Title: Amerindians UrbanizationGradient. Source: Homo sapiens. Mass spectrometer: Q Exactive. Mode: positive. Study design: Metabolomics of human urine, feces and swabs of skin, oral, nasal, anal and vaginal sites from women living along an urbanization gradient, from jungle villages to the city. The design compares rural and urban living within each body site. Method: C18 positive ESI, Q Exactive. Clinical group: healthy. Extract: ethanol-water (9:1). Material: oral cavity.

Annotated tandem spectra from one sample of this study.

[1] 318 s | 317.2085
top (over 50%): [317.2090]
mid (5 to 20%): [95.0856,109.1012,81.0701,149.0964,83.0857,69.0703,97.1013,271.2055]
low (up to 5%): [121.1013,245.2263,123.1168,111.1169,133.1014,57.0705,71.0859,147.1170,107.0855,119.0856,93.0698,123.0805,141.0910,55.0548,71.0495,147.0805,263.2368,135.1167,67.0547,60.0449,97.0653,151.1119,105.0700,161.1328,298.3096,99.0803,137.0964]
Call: Composition C18H30NaO3+; not identified further. This ion alone may not settle the call. Confidence 0.98.
Peak formulas, by exact mass: 55.0548 C4H7+; 57.0705 C4H9+; 67.0547 C5H7+; 69.0703 C5H9+; 71.0495 C4H7O+; 71.0859 C5H11+; 81.0701 C6H9+; 83.0857 C6H11+; 93.0698 C7H9+; 95.0856 C7H11+; 97.0653 C6H9O+; 97.1013 C7H13+; 99.0803 C6H11O+; 105.0700 C8H9+; 107.0855 C8H11+; 109.1012 C8H13+; 111.1169 C8H15+; 119.0856 C9H11+; 123.1168 C9H15+; 135.1167 C10H15+; 137.0964 C9H13O+; 141.0910 C8H13O2+; 147.0805 C10H11O+; 147.1170 C11H15+; 161.1328 C12H17+; 317.2090 C18H30NaO3+ precursor

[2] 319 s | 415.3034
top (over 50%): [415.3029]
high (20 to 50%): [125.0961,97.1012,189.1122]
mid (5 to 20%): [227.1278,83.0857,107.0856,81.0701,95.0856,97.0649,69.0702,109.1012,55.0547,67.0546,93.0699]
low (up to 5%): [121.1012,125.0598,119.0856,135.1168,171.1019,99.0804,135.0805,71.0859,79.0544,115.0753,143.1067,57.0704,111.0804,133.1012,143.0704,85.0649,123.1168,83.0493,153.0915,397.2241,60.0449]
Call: Tentative composition C23H43O6+. This ion alone may not settle the call. Confidence 0.62.
Peak formulas, by exact mass: 55.0547 C4H7+; 57.0704 C4H9+; 67.0546 C5H7+; 69.0702 C5H9+; 71.0859 C5H11+; 79.0544 C6H7+; 81.0701 C6H9+; 83.0493 C5H7O+; 83.0857 C6H11+; 85.0649 C5H9O+; 93.0699 C7H9+; 95.0856 C7H11+; 97.0649 C6H9O+; 97.1012 C7H13+; 99.0804 C6H11O+; 107.0856 C8H11+; 109.1012 C8H13+; 111.0804 C7H11O+; 115.0753 C6H11O2+; 119.0856 C9H11+; 123.1168 C9H15+; 125.0598 C7H9O2+; 135.1168 C10H15+; 143.0704 C7H11O3+; 143.1067 C8H15O2+; 171.1019 C9H15O3+; 189.1122 C9H17O4+; 227.1278 C12H19O4+; 415.3029 C23H43O6+ precursor

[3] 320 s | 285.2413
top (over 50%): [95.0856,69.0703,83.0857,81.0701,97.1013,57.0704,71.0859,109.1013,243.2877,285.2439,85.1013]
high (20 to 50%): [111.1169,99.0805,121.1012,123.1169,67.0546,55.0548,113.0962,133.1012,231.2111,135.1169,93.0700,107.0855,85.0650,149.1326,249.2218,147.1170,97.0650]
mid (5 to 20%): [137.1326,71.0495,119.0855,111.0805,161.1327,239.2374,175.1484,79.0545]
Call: Level 3: related to FA 18:1, with +O -CH2 (+1.9793 Da). So [M+H]+ of C17H32O3. Treat the relationship as a lead only.
Peak formulas, by exact mass: 55.0548 C4H7+; 57.0704 C4H9+; 67.0546 C5H7+; 69.0703 C5H9+; 71.0495 C4H7O+; 71.0859 C5H11+; 79.0545 C6H7+; 81.0701 C6H9+; 83.0857 C6H11+; 85.0650 C5H9O+; 85.1013 C6H13+; 93.0700 C7H9+; 95.0856 C7H11+; 97.0650 C6H9O+; 97.1013 C7H13+; 99.0805 C6H11O+; 107.0855 C8H11+; 109.1013 C8H13+; 111.0805 C7H11O+; 111.1169 C8H15+; 113.0962 C7H13O+; 119.0855 C9H11+; 123.1169 C9H15+; 135.1169 C10H15+; 137.1326 C10H17+; 149.1326 C11H17+; 249.2218 C17H29O+ (2 H2O lost); 285.2439 C17H33O3+ precursor

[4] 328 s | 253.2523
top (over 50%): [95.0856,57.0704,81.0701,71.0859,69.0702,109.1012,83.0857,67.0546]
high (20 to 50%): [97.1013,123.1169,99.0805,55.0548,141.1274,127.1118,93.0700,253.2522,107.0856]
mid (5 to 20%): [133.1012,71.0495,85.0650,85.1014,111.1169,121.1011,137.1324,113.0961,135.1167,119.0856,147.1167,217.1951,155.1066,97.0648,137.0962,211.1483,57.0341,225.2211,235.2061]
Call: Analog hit: FA 18:1 | [M+H]+ | delta -30.0106 | -CH2O. Likely C17H32O, observed as [M+H]+. The link is tentative.
Peak formulas, by exact mass: 55.0548 C4H7+; 57.0341 C3H5O+; 57.0704 C4H9+; 67.0546 C5H7+; 69.0702 C5H9+; 71.0495 C4H7O+; 71.0859 C5H11+; 81.0701 C6H9+; 83.0857 C6H11+; 85.0650 C5H9O+; 85.1014 C6H13+; 93.0700 C7H9+; 95.0856 C7H11+; 97.0648 C6H9O+; 97.1013 C7H13+; 99.0805 C6H11O+; 107.0856 C8H11+; 109.1012 C8H13+; 111.1169 C8H15+; 113.0961 C7H13O+; 123.1169 C9H15+; 127.1118 C8H15O+; 135.1167 C10H15+; 137.1324 C10H17+; 253.2522 C17H33O+ precursor

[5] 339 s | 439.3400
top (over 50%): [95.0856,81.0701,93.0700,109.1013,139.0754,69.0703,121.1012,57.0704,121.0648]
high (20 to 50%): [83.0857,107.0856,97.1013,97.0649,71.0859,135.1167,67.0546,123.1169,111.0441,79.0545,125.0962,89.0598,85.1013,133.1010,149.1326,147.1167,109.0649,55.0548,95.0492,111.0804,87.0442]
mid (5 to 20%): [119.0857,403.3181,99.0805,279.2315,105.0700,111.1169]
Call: Precursor ion composition C26H47O5+; no structure assigned.
Peak formulas, by exact mass: 55.0548 C4H7+; 57.0704 C4H9+; 67.0546 C5H7+; 69.0703 C5H9+; 71.0859 C5H11+; 79.0545 C6H7+; 81.0701 C6H9+; 83.0857 C6H11+; 85.1013 C6H13+; 87.0442 C4H7O2+; 93.0700 C7H9+; 95.0492 C6H7O+; 95.0856 C7H11+; 97.0649 C6H9O+; 97.1013 C7H13+; 99.0805 C6H11O+; 105.0700 C8H9+; 107.0856 C8H11+; 109.0649 C7H9O+; 109.1013 C8H13+; 111.0441 C6H7O2+; 111.0804 C7H11O+; 111.1169 C8H15+; 119.0857 C9H11+; 121.0648 C8H9O+; 123.1169 C9H15+; 135.1167 C10H15+; 139.0754 C8H11O2+; 147.1167 C11H15+; 149.1326 C11H17+; 279.2315 C18H31O2+

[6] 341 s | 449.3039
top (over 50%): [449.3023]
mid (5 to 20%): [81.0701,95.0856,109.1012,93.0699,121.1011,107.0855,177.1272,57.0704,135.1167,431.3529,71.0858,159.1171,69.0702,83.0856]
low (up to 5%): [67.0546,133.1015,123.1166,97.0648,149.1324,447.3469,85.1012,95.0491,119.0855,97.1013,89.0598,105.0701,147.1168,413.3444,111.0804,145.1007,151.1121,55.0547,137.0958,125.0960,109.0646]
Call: Likely formula C28H42O3 ([M+Na]+, ion C28H42NaO3+). This ion alone may not settle the call. Confidence 0.91.
Peak formulas, by exact mass: 55.0547 C4H7+; 57.0704 C4H9+; 67.0546 C5H7+; 69.0702 C5H9+; 71.0858 C5H11+; 81.0701 C6H9+; 83.0856 C6H11+; 85.1012 C6H13+; 93.0699 C7H9+; 95.0491 C6H7O+; 95.0856 C7H11+; 97.0648 C6H9O+; 97.1013 C7H13+; 105.0701 C8H9+; 107.0855 C8H11+; 109.0646 C7H9O+; 109.1012 C8H13+; 111.0804 C7H11O+; 119.0855 C9H11+; 123.1166 C9H15+; 135.1167 C10H15+; 137.0958 C9H13O+; 145.1007 C11H13+; 147.1168 C11H15+; 149.1324 C11H17+; 159.1171 C12H15+; 177.1272 C12H17O+; 449.3023 C28H42NaO3+ precursor

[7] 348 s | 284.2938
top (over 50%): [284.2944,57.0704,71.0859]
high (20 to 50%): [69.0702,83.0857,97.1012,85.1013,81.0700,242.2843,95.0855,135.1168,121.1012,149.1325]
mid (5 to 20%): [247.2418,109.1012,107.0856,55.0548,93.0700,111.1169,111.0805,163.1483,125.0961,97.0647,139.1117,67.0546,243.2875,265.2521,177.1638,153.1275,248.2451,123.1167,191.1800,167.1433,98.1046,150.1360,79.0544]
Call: Likely formula C18H37NO ([M+H]+, ion C18H38NO+). Confidence 0.75.
Peak formulas, by exact mass: 55.0548 C4H7+; 57.0704 C4H9+; 67.0546 C5H7+; 69.0702 C5H9+; 71.0859 C5H11+; 79.0544 C6H7+; 81.0700 C6H9+; 83.0857 C6H11+; 85.1013 C6H13+; 93.0700 C7H9+; 95.0855 C7H11+; 97.0647 C6H9O+; 97.1012 C7H13+; 107.0856 C8H11+; 109.1012 C8H13+; 111.0805 C7H11O+; 111.1169 C8H15+; 123.1167 C9H15+; 135.1168 C10H15+; 139.1117 C9H15O+; 149.1325 C11H17+; 153.1275 C10H17O+; 242.2843 C16H36N+ (C2H2O lost); 284.2944 C18H38NO+ precursor

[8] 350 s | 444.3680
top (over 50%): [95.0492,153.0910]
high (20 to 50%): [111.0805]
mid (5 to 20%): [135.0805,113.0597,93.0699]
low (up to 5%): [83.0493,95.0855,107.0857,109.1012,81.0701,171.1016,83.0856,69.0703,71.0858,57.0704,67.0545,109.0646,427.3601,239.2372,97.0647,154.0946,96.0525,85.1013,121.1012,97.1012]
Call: Tentative composition C25H50NO5+. Confidence 0.69.
Peak formulas, by exact mass: 93.0699 C7H9+; 95.0492 C6H7O+; 111.0805 C7H11O+; 113.0597 C6H9O2+

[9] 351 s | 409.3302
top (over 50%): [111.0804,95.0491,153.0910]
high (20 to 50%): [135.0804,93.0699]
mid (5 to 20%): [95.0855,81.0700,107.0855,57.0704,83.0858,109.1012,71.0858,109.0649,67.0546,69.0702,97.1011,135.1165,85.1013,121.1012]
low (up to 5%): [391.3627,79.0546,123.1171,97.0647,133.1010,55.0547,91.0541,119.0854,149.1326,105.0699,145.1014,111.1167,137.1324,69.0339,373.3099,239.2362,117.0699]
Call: Composition C25H45O4+; not identified further. Confidence 0.95.
Peak formulas, by exact mass: 57.0704 C4H9+; 67.0546 C5H7+; 69.0702 C5H9+; 71.0858 C5H11+; 81.0700 C6H9+; 83.0858 C6H11+; 85.1013 C6H13+; 93.0699 C7H9+; 95.0491 C6H7O+; 95.0855 C7H11+; 97.1011 C7H13+; 107.0855 C8H11+; 109.0649 C7H9O+; 109.1012 C8H13+; 111.0804 C7H11O+; 135.1165 C10H15+

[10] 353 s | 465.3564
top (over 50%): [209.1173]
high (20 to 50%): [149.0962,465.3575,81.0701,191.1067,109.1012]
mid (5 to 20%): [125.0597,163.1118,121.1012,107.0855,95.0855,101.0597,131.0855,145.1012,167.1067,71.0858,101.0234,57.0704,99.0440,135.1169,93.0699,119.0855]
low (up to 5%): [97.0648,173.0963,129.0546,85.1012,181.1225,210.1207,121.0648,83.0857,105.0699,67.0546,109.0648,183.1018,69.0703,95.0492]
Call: Tentative composition C28H49O5+. Possibly formed in the source. Confidence 0.84.
Peak formulas, by exact mass: 57.0704 C4H9+; 71.0858 C5H11+; 81.0701 C6H9+; 83.0857 C6H11+; 85.1012 C6H13+; 93.0699 C7H9+; 95.0855 C7H11+; 97.0648 C6H9O+; 99.0440 C5H7O2+; 101.0234 C4H5O3+; 101.0597 C5H9O2+; 107.0855 C8H11+; 109.1012 C8H13+; 119.0855 C9H11+; 121.0648 C8H9O+; 125.0597 C7H9O2+; 129.0546 C6H9O3+; 131.0855 C10H11+; 135.1169 C10H15+; 145.1012 C11H13+; 163.1118 C11H15O+; 167.1067 C10H15O2+; 173.0963 C12H13O+; 181.1225 C11H17O2+; 191.1067 C12H15O2+; 209.1173 C12H17O3+; 465.3575 C28H49O5+ precursor

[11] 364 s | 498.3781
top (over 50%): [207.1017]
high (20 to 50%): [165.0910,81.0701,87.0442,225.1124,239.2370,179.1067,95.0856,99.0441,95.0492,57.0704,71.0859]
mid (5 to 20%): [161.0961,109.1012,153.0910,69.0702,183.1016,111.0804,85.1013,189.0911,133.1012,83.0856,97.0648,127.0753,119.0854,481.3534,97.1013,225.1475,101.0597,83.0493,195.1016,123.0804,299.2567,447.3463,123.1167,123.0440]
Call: Tentative composition C28H52NO6+. Confidence 0.59.
Peak formulas, by exact mass: 57.0704 C4H9+; 69.0702 C5H9+; 71.0859 C5H11+; 81.0701 C6H9+; 83.0493 C5H7O+; 83.0856 C6H11+; 85.1013 C6H13+; 87.0442 C4H7O2+; 95.0492 C6H7O+; 95.0856 C7H11+; 97.0648 C6H9O+; 97.1013 C7H13+; 99.0441 C5H7O2+; 101.0597 C5H9O2+; 109.1012 C8H13+; 111.0804 C7H11O+; 119.0854 C9H11+; 123.0440 C7H7O2+; 123.1167 C9H15+; 127.0753 C7H11O2+; 161.0961 C11H13O+; 165.0910 C10H13O2+; 179.1067 C11H15O2+; 183.1016 C10H15O3+; 189.0911 C12H13O2+; 195.1016 C11H15O3+; 207.1017 C12H15O3+; 225.1124 C12H17O4+; 225.1475 C13H21O3+; 239.2370 C16H31O+; 299.2567 C18H35O3+; 481.3534 C28H49O6+ (NH3 lost)

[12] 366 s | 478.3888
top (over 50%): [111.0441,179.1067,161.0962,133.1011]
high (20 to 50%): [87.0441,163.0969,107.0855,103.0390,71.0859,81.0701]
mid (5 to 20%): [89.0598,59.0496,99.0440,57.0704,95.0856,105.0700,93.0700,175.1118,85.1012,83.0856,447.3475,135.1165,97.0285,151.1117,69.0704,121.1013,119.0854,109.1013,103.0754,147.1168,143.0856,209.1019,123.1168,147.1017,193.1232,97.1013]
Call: Composition C29H52NO4+; not identified further. Confidence 0.99.
Peak formulas, by exact mass: 57.0704 C4H9+; 59.0496 C3H7O+; 69.0704 C5H9+; 71.0859 C5H11+; 81.0701 C6H9+; 83.0856 C6H11+; 85.1012 C6H13+; 87.0441 C4H7O2+; 93.0700 C7H9+; 95.0856 C7H11+; 97.0285 C5H5O2+; 97.1013 C7H13+; 99.0440 C5H7O2+; 103.0390 C4H7O3+; 103.0754 C5H11O2+; 105.0700 C8H9+; 107.0855 C8H11+; 109.1013 C8H13+; 111.0441 C6H7O2+; 119.0854 C9H11+; 123.1168 C9H15+; 135.1165 C10H15+; 143.0856 C11H11+; 147.1017 C7H15O3+; 147.1168 C11H15+; 161.0962 C11H13O+; 163.0969 C7H15O4+; 175.1118 C12H15O+; 179.1067 C11H15O2+; 193.1232 C12H17O2+; 447.3475 C28H47O4+ (CH5N lost)

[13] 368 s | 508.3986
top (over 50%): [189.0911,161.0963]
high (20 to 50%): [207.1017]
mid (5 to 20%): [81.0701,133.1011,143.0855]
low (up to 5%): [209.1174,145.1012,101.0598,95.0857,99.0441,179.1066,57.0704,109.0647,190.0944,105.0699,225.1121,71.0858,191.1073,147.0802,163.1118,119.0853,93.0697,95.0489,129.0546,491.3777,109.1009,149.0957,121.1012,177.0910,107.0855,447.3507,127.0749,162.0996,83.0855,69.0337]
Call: Likely formula C30H50O5 ([M+NH4]+, ion C30H54NO5+). Confidence 0.96.
Peak formulas, by exact mass: 81.0701 C6H9+; 95.0857 C7H11+; 101.0598 C5H9O2+; 143.0855 C11H11+; 145.1012 C11H13+; 161.0963 C11H13O+; 189.0911 C12H13O2+; 207.1017 C12H15O3+; 209.1174 C12H17O3+

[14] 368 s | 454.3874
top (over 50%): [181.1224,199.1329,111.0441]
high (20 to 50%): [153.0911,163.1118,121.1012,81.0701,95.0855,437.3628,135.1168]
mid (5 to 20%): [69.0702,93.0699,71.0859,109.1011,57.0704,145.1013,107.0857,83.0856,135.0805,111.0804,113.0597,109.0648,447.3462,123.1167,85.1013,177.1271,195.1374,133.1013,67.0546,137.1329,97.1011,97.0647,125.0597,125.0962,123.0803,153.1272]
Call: Likely formula C27H48O4 ([M+NH4]+, ion C27H52NO4+). Confidence 0.97.
Peak formulas, by exact mass: 57.0704 C4H9+; 67.0546 C5H7+; 69.0702 C5H9+; 71.0859 C5H11+; 81.0701 C6H9+; 83.0856 C6H11+; 85.1013 C6H13+; 93.0699 C7H9+; 95.0855 C7H11+; 97.0647 C6H9O+; 97.1011 C7H13+; 107.0857 C8H11+; 109.0648 C7H9O+; 109.1011 C8H13+; 111.0441 C6H7O2+; 111.0804 C7H11O+; 113.0597 C6H9O2+; 123.1167 C9H15+; 125.0597 C7H9O2+; 135.1168 C10H15+; 137.1329 C10H17+; 145.1013 C11H13+; 153.1272 C10H17O+; 163.1118 C11H15O+; 177.1271 C12H17O+; 181.1224 C11H17O2+; 195.1374 C12H19O2+; 199.1329 C11H19O3+; 437.3628 C27H49O4+ (NH3 lost)

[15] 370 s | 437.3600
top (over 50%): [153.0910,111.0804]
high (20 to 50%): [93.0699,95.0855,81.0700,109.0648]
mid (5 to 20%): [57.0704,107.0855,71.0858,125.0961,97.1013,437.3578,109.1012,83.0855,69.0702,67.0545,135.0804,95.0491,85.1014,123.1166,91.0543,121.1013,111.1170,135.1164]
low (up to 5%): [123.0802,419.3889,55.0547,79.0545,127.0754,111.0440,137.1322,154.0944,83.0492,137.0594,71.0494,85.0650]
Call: Composition C27H49O4+; not identified further. Confidence 0.96.
Peak formulas, by exact mass: 55.0547 C4H7+; 57.0704 C4H9+; 67.0545 C5H7+; 69.0702 C5H9+; 71.0858 C5H11+; 81.0700 C6H9+; 83.0855 C6H11+; 85.1014 C6H13+; 91.0543 C7H7+; 93.0699 C7H9+; 95.0491 C6H7O+; 95.0855 C7H11+; 97.1013 C7H13+; 107.0855 C8H11+; 109.0648 C7H9O+; 109.1012 C8H13+; 111.0804 C7H11O+; 111.1170 C8H15+; 123.1166 C9H15+; 135.1164 C10H15+; 437.3578 C27H49O4+ precursor

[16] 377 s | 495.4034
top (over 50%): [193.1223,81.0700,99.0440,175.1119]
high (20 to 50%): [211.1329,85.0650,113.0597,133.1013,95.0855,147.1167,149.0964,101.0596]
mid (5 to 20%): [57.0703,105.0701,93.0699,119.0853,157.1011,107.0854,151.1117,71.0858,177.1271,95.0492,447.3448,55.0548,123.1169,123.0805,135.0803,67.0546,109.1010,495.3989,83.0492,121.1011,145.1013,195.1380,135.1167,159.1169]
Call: Tentative composition C30H55O5+. This ion alone may not settle the call. Confidence 0.57.
Peak formulas, by exact mass: 55.0548 C4H7+; 57.0703 C4H9+; 67.0546 C5H7+; 71.0858 C5H11+; 81.0700 C6H9+; 83.0492 C5H7O+; 85.0650 C5H9O+; 93.0699 C7H9+; 95.0492 C6H7O+; 95.0855 C7H11+; 99.0440 C5H7O2+; 101.0596 C5H9O2+; 105.0701 C8H9+; 107.0854 C8H11+; 109.1010 C8H13+; 113.0597 C6H9O2+; 119.0853 C9H11+; 123.1169 C9H15+; 135.1167 C10H15+; 145.1013 C11H13+; 147.1167 C11H15+; 157.1011 C12H13+; 159.1169 C12H15+; 175.1119 C12H15O+; 177.1271 C12H17O+; 193.1223 C12H17O2+; 195.1380 C12H19O2+; 211.1329 C12H19O3+; 447.3448 C28H47O4+ (C2H8O lost); 495.3989 C30H55O5+ precursor

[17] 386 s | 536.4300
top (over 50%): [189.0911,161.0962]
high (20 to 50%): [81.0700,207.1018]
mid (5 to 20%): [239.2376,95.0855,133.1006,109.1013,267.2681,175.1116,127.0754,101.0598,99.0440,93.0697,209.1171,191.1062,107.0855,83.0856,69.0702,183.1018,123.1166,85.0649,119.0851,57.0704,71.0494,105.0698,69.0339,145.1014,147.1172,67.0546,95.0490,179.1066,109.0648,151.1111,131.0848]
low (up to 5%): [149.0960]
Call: Tentative composition C32H58NO5+. This ion alone may not settle the call. Confidence 0.73.
Peak formulas, by exact mass: 57.0704 C4H9+; 67.0546 C5H7+; 69.0339 C4H5O+; 69.0702 C5H9+; 71.0494 C4H7O+; 81.0700 C6H9+; 83.0856 C6H11+; 85.0649 C5H9O+; 93.0697 C7H9+; 95.0490 C6H7O+; 95.0855 C7H11+; 99.0440 C5H7O2+; 101.0598 C5H9O2+; 105.0698 C8H9+; 107.0855 C8H11+; 109.0648 C7H9O+; 109.1013 C8H13+; 119.0851 C9H11+; 123.1166 C9H15+; 127.0754 C7H11O2+; 131.0848 C10H11+; 145.1014 C11H13+; 147.1172 C11H15+; 161.0962 C11H13O+; 175.1116 C12H15O+; 179.1066 C11H15O2+; 183.1018 C10H15O3+; 189.0911 C12H13O2+; 191.1062 C12H15O2+; 207.1018 C12H15O3+; 209.1171 C12H17O3+; 239.2376 C16H31O+; 267.2681 C18H35O+

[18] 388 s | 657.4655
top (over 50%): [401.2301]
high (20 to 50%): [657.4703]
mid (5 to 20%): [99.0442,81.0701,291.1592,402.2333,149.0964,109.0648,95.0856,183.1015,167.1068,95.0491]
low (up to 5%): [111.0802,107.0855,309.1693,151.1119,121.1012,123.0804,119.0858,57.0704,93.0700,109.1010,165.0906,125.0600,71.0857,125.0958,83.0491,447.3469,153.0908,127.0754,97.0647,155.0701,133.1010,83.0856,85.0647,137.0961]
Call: Likely formula C38H66O7 ([M+Na]+, ion C38H66NaO7+). Confidence 0.91.
Peak formulas, by exact mass: 81.0701 C6H9+; 95.0491 C6H7O+; 95.0856 C7H11+; 99.0442 C5H7O2+; 107.0855 C8H11+; 109.0648 C7H9O+; 111.0802 C7H11O+; 167.1068 C10H15O2+; 183.1015 C10H15O3+; 291.1592 C17H23O4+; 309.1693 C17H25O5+; 401.2301 C22H34NaO5+; 657.4703 C38H66NaO7+ precursor
